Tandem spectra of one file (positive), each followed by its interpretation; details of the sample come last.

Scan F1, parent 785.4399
{197.141, 4.2%}
{226.121, 16.2%}
{227.124, 5.0%}
{227.177, 10.2%} C12H23N2O2+
{245.089, 4.2%}
{292.208, 4.2%}
{300.161, 4.0%}
{310.211, 16.6%} C16H28N3O3+
{311.215, 4.4%}
{328.224, 16.6%}
{329.227, 5.3%}
{357.987, 4.5%}
{359.156, 100.0%}
{360.160, 12.0%}
{361.158, 7.3%}
{380.183, 4.3%}
{382.282, 7.2%}
{400.310, 4.6%} C23H38N5O+
{409.278, 9.6%}
{427.294, 7.4%}
{458.226, 4.0%}
{559.287, 4.5%}
{598.900, 4.6%}
{785.438, 8.9%} precursor
Assignment: Likely formula C35H60N8O12 ([M+H]+, ion C35H61N8O12+). Class: Polypeptides. Observed at 204 s.

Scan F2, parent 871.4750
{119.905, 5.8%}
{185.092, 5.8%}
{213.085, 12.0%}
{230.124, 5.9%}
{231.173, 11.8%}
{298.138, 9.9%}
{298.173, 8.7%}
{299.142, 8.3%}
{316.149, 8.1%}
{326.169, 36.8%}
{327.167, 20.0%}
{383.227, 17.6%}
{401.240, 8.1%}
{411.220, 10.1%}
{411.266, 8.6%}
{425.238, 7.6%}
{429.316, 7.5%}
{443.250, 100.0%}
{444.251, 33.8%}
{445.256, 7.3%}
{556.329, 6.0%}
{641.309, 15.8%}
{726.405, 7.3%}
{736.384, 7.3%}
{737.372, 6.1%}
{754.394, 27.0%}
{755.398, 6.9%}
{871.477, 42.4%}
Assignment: Unassigned. Observed at 244 s.

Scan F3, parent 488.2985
{112.077, 1.4%}
{133.104, 2.1%}
{157.100, 1.8%} C12H13+
{158.080, 2.3%} C7H12NO3+
{159.116, 2.1%} C12H15+
{190.137, 1.4%}
{197.141, 1.6%}
{199.145, 1.9%}
{200.155, 1.7%} C15H20+•
{227.140, 2.2%} C14H20NaO+
{228.145, 1.4%}
{243.169, 1.4%}
{319.237, 1.7%}
{337.251, 3.2%}
{338.259, 3.8%}
{339.255, 2.8%}
{395.253, 2.4%} C24H36NaO3+ loss of C2H7NO3
{412.285, 11.6%} C26H38NO3+ loss of H5NaO3
{413.267, 6.9%}
{414.275, 2.6%}
{430.292, 1.5%}
{468.240, 1.8%}
{470.286, 9.0%} C26H41NNaO5+ loss of H2O
{471.290, 3.6%}
{472.328, 1.4%}
{473.213, 1.6%}
{486.253, 3.7%}
{488.298, 100.0%} precursor
Assignment: glycocholic acid, CC(CCC(=O)NCC(=O)O)C1CCC2C3C(O)CC4CC(O)CCC4(C)C3CC(O)C12C or a close isomer (C26H43NO6, [M+Na]+). Class: Steroids and steroid derivatives. Observed at 303 s.
Possible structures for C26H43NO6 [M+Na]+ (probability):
glycocholic acid, CC(CCC(=O)NCC(=O)O)C1CCC2C3C(O)CC4CC(O)CCC4(C)C3CC(O)C12C 0.45
CC(CCC(=O)NCC(=O)O)C1CCC2C3(O)CCC4CC(O)CCC4(C)C3CC(O)C12C 0.07
not listed 0.48

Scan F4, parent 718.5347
{107.085, 11.3%} C8H11+
{120.969, 11.7%} C2H2O4P+
{128.114, 12.8%}
{153.124, 12.5%}
{161.122, 13.8%}
{171.138, 11.1%} C10H19O2+
{224.094, 12.3%}
{266.260, 13.8%}
{282.270, 11.5%}
{293.214, 12.5%} C21H27N+•
{308.288, 11.9%}
{330.075, 17.4%}
{338.126, 11.3%} C17H23O5P+•
{358.204, 16.6%}
{369.939, 14.9%}
{379.052, 12.5%}
{421.110, 14.7%}
{437.198, 15.3%}
{439.141, 12.3%}
{466.217, 12.8%}
{473.836, 11.1%}
{486.994, 11.5%}
{496.945, 11.5%}
{575.507, 13.0%}
{577.519, 100.0%} C37H69O4+ loss of C2H8NO4P
{578.522, 31.1%}
{607.065, 12.3%}
{673.388, 11.7%}
Assignment: phosphatidylethanolamine; PE 34:1; C39H76NO8P; [M+H]+. Observed at 386 s.

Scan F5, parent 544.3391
{95.087, 7.7%}
{104.107, 16.0%} C5H14NO+
{114.934, 8.6%}
{125.001, 16.7%} C2H6O4P+
{150.965, 8.3%}
{164.931, 7.9%}
{166.067, 8.9%}
{181.031, 17.8%}
{184.074, 100.0%}
{185.075, 9.2%}
{186.083, 9.5%}
{205.107, 8.0%}
{224.025, 11.8%}
{228.078, 8.9%} C10H15NO3P+
{230.100, 8.6%}
{256.070, 8.2%}
{264.204, 8.7%}
{265.142, 8.0%} C15H21O4+
{268.138, 8.9%}
{307.196, 9.0%}
{313.028, 7.6%}
{313.197, 8.2%}
{318.173, 7.9%}
{333.192, 9.9%}
{337.209, 9.0%}
{339.227, 8.7%} C16H36O5P+
{345.228, 8.2%}
{544.345, 8.7%} precursor
Assignment: Lipid: LPC 20:4 (C28H50NO7P, [M+H]+). Observed at 398 s.

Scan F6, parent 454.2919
{109.106, 12.6%}
{121.103, 13.9%}
{123.115, 13.9%}
{129.056, 12.8%} C9H7N+•
{141.058, 14.7%}
{161.006, 11.3%}
{191.136, 12.2%}
{200.077, 15.1%}
{200.206, 13.4%}
{201.180, 12.8%}
{210.153, 11.3%}
{213.158, 12.6%}
{219.205, 11.9%}
{221.282, 17.9%}
{227.085, 13.2%}
{228.150, 13.6%}
{241.209, 11.5%}
{247.048, 11.1%}
{257.252, 40.5%}
{287.116, 12.4%}
{289.212, 11.1%}
{313.273, 100.0%} C19H37O3+ loss of C2H8NO4P
{314.280, 22.2%}
{341.064, 14.3%}
{383.306, 16.4%}
{384.298, 22.6%}
{401.097, 11.9%}
{431.114, 11.3%}
Assignment: LPE 16:0, C21H44NO7P, [M+H]+; lysophosphatidylethanolamine by its class-specific fragments. Observed at 399 s.

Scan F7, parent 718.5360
{123.113, 8.0%}
{124.014, 8.1%}
{135.114, 8.1%}
{138.139, 9.5%}
{139.146, 9.1%}
{239.242, 9.8%}
{267.159, 9.7%} C15H23O4+
{282.281, 18.2%}
{283.276, 14.7%}
{287.147, 8.7%}
{311.146, 8.9%}
{326.165, 8.9%}
{333.185, 9.1%}
{335.223, 11.0%}
{340.293, 9.8%}
{375.211, 8.6%}
{388.773, 8.7%}
{404.225, 9.8%}
{421.361, 8.7%}
{422.339, 9.4%} C22H49NO4P+
{428.065, 8.3%}
{442.200, 9.4%}
{460.254, 9.4%}
{554.840, 8.9%}
{577.518, 100.0%} C37H69O4+ loss of C2H8NO4P
{578.521, 31.0%}
{579.531, 14.6%} C37H71O4+ loss of C2H6NO4P
{640.338, 12.7%}
Assignment: [M+H]+ of PE 34:1, C39H76NO8P (rule-based lipid annotation). Observed at 408 s.

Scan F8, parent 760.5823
{136.121, 6.9%}
{169.196, 5.9%}
{184.042, 6.5%}
{184.074, 100.0%} C5H15NO4P+
{185.076, 12.3%}
{190.127, 6.3%}
{204.095, 7.0%}
{280.233, 7.8%}
{286.874, 7.0%}
{287.153, 6.0%}
{319.220, 6.8%}
{321.194, 6.0%}
{339.209, 5.9%}
{371.190, 6.4%}
{385.168, 7.2%}
{398.351, 6.6%}
{400.210, 6.2%}
{414.301, 6.2%} C26H40NO3+
{443.199, 10.7%}
{453.266, 6.6%}
{499.243, 7.0%}
{504.078, 6.2%}
{510.947, 8.1%}
{541.296, 7.3%}
{559.050, 9.4%}
{626.132, 6.0%}
{757.419, 6.6%}
{760.582, 11.6%} precursor
Assignment: phosphatidylcholine; PC 34:1; C42H82NO8P; [M+H]+. Observed at 434 s.

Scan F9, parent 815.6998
{125.001, 12.3%}
{135.119, 11.8%}
{184.074, 100.0%}
{184.115, 13.4%}
{184.239, 10.8%}
{185.084, 9.0%}
{209.115, 10.8%}
{226.125, 12.0%}
{255.082, 9.7%}
{273.144, 9.9%}
{289.120, 11.1%}
{351.286, 10.4%}
{365.135, 12.8%}
{438.904, 9.9%}
{439.912, 9.5%}
{457.278, 9.7%}
{461.265, 11.5%}
{482.172, 10.8%}
{487.227, 9.0%}
{501.195, 9.0%}
{503.297, 9.0%}
{548.120, 9.4%}
{568.124, 9.7%}
{577.506, 10.8%} C32H70N2O4P+
{633.574, 20.1%}
{768.868, 9.5%}
{796.528, 9.2%}
{813.696, 9.4%}
Assignment: Fragments are those of a sphingomyelin. Mass fits SM 42:1;O2, C47H95N2O6P, as [M+H]+. Sum composition; the individual chains are not resolved. Observed at 437 s.

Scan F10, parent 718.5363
{81.068, 10.1%}
{95.088, 5.9%}
{109.099, 9.6%}
{109.117, 8.1%}
{127.153, 6.4%}
{166.016, 6.2%}
{177.166, 5.9%}
{182.903, 6.9%}
{184.070, 9.0%}
{221.226, 6.3%} C16H29+
{257.964, 5.9%}
{265.251, 10.4%} C18H33O+
{282.279, 7.9%} C18H36NO+
{287.204, 5.6%}
{308.293, 11.5%} C20H38NO+
{313.280, 7.6%}
{339.293, 5.7%}
{340.338, 7.0%}
{354.688, 5.6%}
{365.229, 5.5%} C21H33O5+
{371.202, 6.3%}
{376.213, 6.0%} C21H30NO5+
{405.272, 6.5%}
{479.343, 5.5%}
{488.122, 6.6%}
{577.518, 100.0%} C37H69O4+ loss of C2H8NO4P
{578.522, 54.5%} C33H73NO4P+ loss of C6H4O4
{579.530, 19.3%}
Assignment: Ion formula C39H77NO8P+; adduct and structure open. Observed at 440 s.

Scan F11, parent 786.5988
{130.983, 9.2%}
{159.045, 8.6%} C10H7O2+
{184.073, 100.0%} C5H15NO4P+
{185.078, 18.0%}
{186.067, 9.8%}
{192.022, 9.0%}
{279.189, 9.7%}
{282.176, 8.8%}
{300.861, 10.0%}
{335.260, 9.0%} C21H35O3+
{345.184, 11.7%}
{369.205, 9.7%}
{378.267, 10.3%}
{391.250, 13.0%}
{392.218, 13.0%} C18H35NO6P+
{435.214, 11.9%} C20H36O8P+
{447.286, 8.8%} C23H44O6P+
{450.241, 13.9%}
{489.278, 9.8%}
{491.492, 11.7%}
{509.003, 10.0%}
{512.201, 9.5%}
{526.321, 9.0%}
{687.627, 8.8%}
{691.542, 10.2%} C42H76O5P+ loss of C2H9NO3
{701.989, 9.8%}
{704.693, 11.4%}
{786.588, 9.8%}
Assignment: [M+H]+ of PC 36:2, C44H84NO8P (rule-based lipid annotation). Sum composition; the individual chains are not resolved. Observed at 457 s.

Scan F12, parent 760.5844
{86.096, 8.3%} C5H12N+
{97.106, 14.2%}
{112.079, 8.1%}
{125.004, 8.4%}
{184.075, 100.0%} C12H10NO+
{185.078, 21.4%}
{223.208, 7.7%}
{242.910, 11.5%}
{321.240, 12.1%} C20H33O3+
{323.253, 9.3%}
{357.344, 9.3%}
{363.260, 7.7%}
{370.172, 7.7%}
{377.193, 7.7%}
{391.289, 8.7%}
{393.242, 7.5%}
{395.172, 7.7%}
{418.740, 9.2%}
{466.235, 9.9%}
{480.315, 7.8%}
{500.221, 8.3%}
{522.264, 8.1%}
{525.219, 9.6%}
{525.755, 7.8%}
{577.534, 8.3%}
{596.213, 8.1%}
{617.182, 9.5%}
{760.584, 19.6%} precursor
Assignment: PC 34:1, C42H82NO8P, [M+H]+; phosphatidylcholine by its class-specific fragments. Observed at 466 s.

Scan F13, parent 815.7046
{121.883, 14.1%}
{124.999, 13.0%}
{132.985, 9.9%}
{164.929, 11.0%}
{184.075, 100.0%} C12H10NO+
{185.078, 21.7%}
{186.103, 9.5%}
{288.074, 10.5%}
{333.246, 9.7%}
{355.284, 9.9%}
{373.050, 12.0%}
{384.014, 10.1%}
{392.324, 10.5%}
{393.258, 10.9%}
{393.313, 9.9%}
{411.160, 14.5%}
{443.246, 12.0%}
{449.241, 10.3%}
{449.283, 9.5%}
{461.295, 9.5%}
{483.207, 9.9%}
{494.307, 14.1%}
{509.263, 9.5%}
{517.144, 9.9%}
{631.581, 12.4%} C38H80O4P+ loss of C9H16N2O2
{634.596, 14.3%}
{797.700, 10.5%}
{799.700, 11.6%}
Assignment: Fragments are those of a sphingomyelin. Mass fits SM 42:1;O2, C47H95N2O6P, as [M+H]+. Observed at 479 s.

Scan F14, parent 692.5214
{121.103, 8.2%}
{123.117, 6.9%} C9H15+
{147.066, 9.7%} C6H11O4+
{149.134, 6.6%}
{167.160, 10.3%}
{181.157, 6.8%} C12H21O+
{195.812, 7.2%}
{262.913, 6.7%}
{264.123, 8.3%} C14H18NO4+
{282.275, 8.3%}
{321.237, 20.2%}
{322.241, 10.1%}
{333.203, 6.7%}
{333.232, 8.5%}
{335.224, 6.7%}
{337.183, 7.2%}
{343.226, 8.0%}
{350.285, 6.9%} C25H36N+
{363.256, 6.9%}
{381.270, 9.7%}
{382.268, 8.4%}
{392.314, 32.6%}
{393.323, 16.2%}
{394.326, 10.8%}
{551.502, 100.0%} C35H67O4+ loss of C2H8NO4P
{551.569, 12.3%}
{552.505, 25.9%}
{553.509, 7.8%}
Assignment: [M+H]+ of PE 32:0, C37H74NO8P (rule-based lipid annotation). Observed at 482 s.

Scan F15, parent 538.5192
{116.077, 6.8%}
{148.087, 7.0%}
{152.987, 5.8%}
{170.972, 5.5%}
{191.987, 5.7%}
{199.919, 7.7%}
{226.074, 5.9%}
{230.091, 5.6%}
{232.109, 8.5%}
{237.148, 5.6%}
{252.270, 14.1%} C17H34N+
{256.268, 7.6%}
{260.160, 5.5%}
{264.269, 100.0%} C18H34N+
{265.274, 7.3%}
{282.280, 14.0%} C18H36NO+
{299.033, 6.0%}
{305.248, 5.6%}
{319.987, 6.8%}
{327.196, 7.2%}
{327.235, 5.8%}
{334.110, 6.2%}
{375.068, 5.5%}
{422.065, 7.0%}
{536.332, 7.8%}
{536.573, 8.9%}
{536.606, 6.8%}
{536.713, 6.2%}
Assignment: Lipid: Cer 18:1;O2/16:0 (C34H67NO3, [M+H]+). Observed at 506 s.

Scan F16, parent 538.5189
{93.071, 4.5%} C7H9+
{223.820, 4.5%}
{252.269, 14.6%} C17H34N+
{264.268, 100.0%} C18H34N+
{265.271, 39.2%}
{266.275, 5.9%}
{282.276, 27.3%}
{282.321, 5.2%}
{283.283, 10.7%}
{397.366, 15.1%} C25H49O3+ loss of C9H19N
{398.378, 4.9%}
{489.347, 4.5%}
{520.511, 5.6%} C34H66NO2+ loss of H2O
{536.572, 4.7%}
Assignment: Cer 18:1;O2/16:0, C34H67NO3, [M+H]+; ceramide by its class-specific fragments. Observed at 529 s.

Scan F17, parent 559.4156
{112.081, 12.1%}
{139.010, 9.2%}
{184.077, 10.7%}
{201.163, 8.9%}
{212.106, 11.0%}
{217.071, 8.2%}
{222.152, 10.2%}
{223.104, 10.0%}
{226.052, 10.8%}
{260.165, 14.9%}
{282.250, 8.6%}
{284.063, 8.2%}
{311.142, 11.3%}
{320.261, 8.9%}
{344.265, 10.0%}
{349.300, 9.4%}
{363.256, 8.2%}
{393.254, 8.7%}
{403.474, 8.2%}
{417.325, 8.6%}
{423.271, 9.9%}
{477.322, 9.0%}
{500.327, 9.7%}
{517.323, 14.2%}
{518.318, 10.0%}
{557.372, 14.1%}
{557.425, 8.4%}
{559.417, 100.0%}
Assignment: No annotation. Observed at 541 s.

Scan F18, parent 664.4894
{73.076, 13.3%}
{85.103, 16.1%}
{127.056, 14.6%}
{137.134, 15.5%}
{168.061, 12.0%}
{174.100, 11.8%}
{184.115, 14.8%}
{211.204, 21.9%} C14H27O+
{235.206, 13.5%} C16H27O+
{240.238, 12.0%}
{247.223, 16.7%}
{264.258, 14.8%}
{279.155, 14.4%}
{283.269, 14.2%}
{301.157, 12.4%}
{313.278, 12.7%} C22H35N+•
{332.249, 15.2%}
{333.264, 14.0%} C18H37O5+
{345.273, 12.0%}
{365.164, 13.7%}
{385.236, 15.0%} C17H38O7P+
{401.137, 12.2%}
{405.288, 13.3%}
{484.440, 14.2%}
{523.472, 100.0%} C33H63O4+ loss of C2H8NO4P
{523.546, 13.3%}
{524.474, 27.2%}
{661.492, 19.3%}
Assignment: Lipid: PE 30:0 (C35H70NO8P, [M+H]+). Observed at 563 s.

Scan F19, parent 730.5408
{71.907, 8.5%}
{99.114, 9.4%}
{111.126, 9.6%}
{121.100, 9.1%}
{125.001, 12.7%}
{155.009, 9.4%} C3H8O5P+
{163.154, 8.9%}
{165.123, 10.7%}
{177.103, 8.5%}
{184.073, 100.0%} C5H15NO4P+
{185.079, 24.2%}
{205.113, 10.5%}
{290.149, 10.5%} C17H22O4+•
{329.126, 9.3%}
{340.286, 9.3%} C20H38NO3+
{344.140, 9.7%} C19H23NO3P+
{347.255, 8.9%} C22H35O3+
{365.232, 8.6%} C21H33O5+
{377.316, 8.9%} C21H46O3P+
{379.249, 8.5%} C22H35O5+
{406.229, 9.3%}
{406.257, 8.9%}
{417.346, 9.3%} C24H50O3P+
{578.514, 9.9%} C36H68NO4+ loss of C4H9O4P
{589.521, 41.5%} C38H69O4+ loss of C2H8NO4P
{590.521, 37.2%}
{591.525, 19.0%}
{670.496, 11.3%} C38H71O7P+•
Assignment: Tentative composition C40H77NO8P+. Class: Glycerophospholipids. Observed at 576 s.

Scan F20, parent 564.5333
{95.087, 10.8%}
{113.068, 12.7%}
{185.025, 13.7%}
{252.269, 22.5%} C17H34N+
{263.271, 11.2%} C19H35+
{264.269, 100.0%} C18H34N+
{265.271, 30.4%}
{266.276, 10.2%}
{271.164, 11.3%}
{274.045, 12.3%}
{280.260, 11.3%}
{282.279, 24.4%} C18H36NO+
{283.279, 21.9%}
{310.312, 15.4%} C20H40NO+
{311.300, 13.5%}
{312.209, 11.3%}
{354.176, 10.2%}
{391.014, 11.0%}
{458.439, 11.2%}
{472.310, 10.0%}
{487.139, 11.3%}
{493.291, 10.4%}
{516.470, 14.0%}
{519.266, 11.5%}
{528.602, 10.0%}
{529.512, 11.2%}
{546.516, 13.7%}
{561.449, 13.8%}
Assignment: Level 3: Cer 18:1;O2/18:1 | C36H69NO3 | [M+H]+. Observed at 577 s.

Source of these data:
Source: Pseudomonas aeruginosa
Mass spectrometer: maXis
Study design: Pseudomonas aeruginosa strains were grown as cultures with or without bicarbonate, and the agar medium was sampled at positions through its depth and width (3D sectioning) for metabolomics. The design compares several strains (PAO1, PA14, and two cystic fibrosis isolates) with and without bicarbonate, along with medium controls.
Strain: PACF08
Treatment: no bicarbonate (control)
Dataset: Bicarbonate and Pseudomonas 3D
Accession: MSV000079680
